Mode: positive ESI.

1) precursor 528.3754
strong (>30%): 86.097 [C5H12N+] 143.119 [C7H15N2O+] 171.114 [C8H15N2O2+] 199.181 [C11H23N2O+] 284.197 [C14H26N3O3+]
medium (5-30%): 144.121 172.116 227.176 [C12H23N2O2+] 239.176 [C13H23N2O2+] 245.186 [C12H25N2O3+] 285.203 335.237 369.287 [C19H37N4O3+ loss of C7H13NO3] 443.141
-> C26H50N5O6+; most likely C26H49N5O6 as [M+H]+. No structure assigned. RT = 4.3 min

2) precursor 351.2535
strong (>30%): 148.076 159.118 [C12H15+ loss of C9H20O4] 175.113 [C12H15O+ loss of C9H20O3] 189.129 [C13H17O+ loss of C8H18O3] 215.145 253.195 [C19H25+ loss of C2H10O4] 271.206 [C19H27O+ loss of C2H8O3] 297.221 [C21H29O+ loss of 3 H2O]
medium (5-30%): 107.086 [C8H11+] 147.118 [C11H15+] 161.098 [C11H13O+ loss of C10H22O3] 177.128 [C12H17O+ loss of C9H18O3] 229.158 279.212 [C21H27+ loss of H8O4]
-> C21H35O4+; most likely C21H34O4 as [M+H]+. No structure assigned. RT = 5.0 min.
Structure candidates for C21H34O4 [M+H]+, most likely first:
- Pregnanetriolone, CC(O)C1(O)CCC2C3CCC4CC(O)CCC4(C)C3C(=O)CC21C (0.51)
- CC(O)C1C(O)CC2C3CCC4CC(O)CCC4(C)C3C(=O)CC21C (0.11)
- CC(O)C1CCC2C3CCC4CC(O)CC(O)C4(C)C3C(=O)CC12C (0.04)
- something else (0.34)

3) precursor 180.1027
strong (>30%): 120.081 [C8H10N+ loss of C2H4O2] 121.089 [C8H11N+•] 180.102 [precursor]
medium (5-30%): 106.065 [C7H8N+ loss of C3H6O2] 107.074 122.092 162.092 [C10H12NO+ loss of H2O]
weak (<5%): 91.058 92.051 105.058 119.074 134.098 138.091
-> C10H14NO2+; most likely C10H13NO2 as [M+H]+. No structure assigned. Likely class: Pyridines and derivatives. RT = 4.3 min

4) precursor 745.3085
strong (>30%): 297.125 [C17H17N2O3+] 583.256 584.257
medium (5-30%): 299.139 [C17H19N2O3+] 585.265 745.309 [precursor]
weak (<5%): 204.087 [C8H14NO5+] 298.128 355.268 373.275 [C24H37O3+] 377.148 586.266 727.306 728.305
-> C39H45N4O11+; most likely C39H44N4O11 as [M+H]+. No structure assigned. RT = 4.9 min

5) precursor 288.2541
strong (>30%): 252.233 [C16H30NO+ loss of 2 H2O] 270.244 [C16H32NO2+ loss of H2O]
medium (5-30%): 109.102 [C8H13+ loss of C8H21NO3] 133.103 161.134 173.134 224.239 [C15H30N+ loss of CH2O2 + H2O] 253.235
weak (<5%): 81.071 [C6H9+] 135.116 147.118 [C11H15+ loss of C5H19NO3] 235.205 271.059 288.255 [precursor]
-> C16H34NO3+; most likely C16H33NO3 as [M+H]+. No structure assigned. RT = 4.5 min

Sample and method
Organism: Acinonyx jubatus
Instrument: maXis
Health: healthy
Time: day 20 of diet change
Material: feces
Title: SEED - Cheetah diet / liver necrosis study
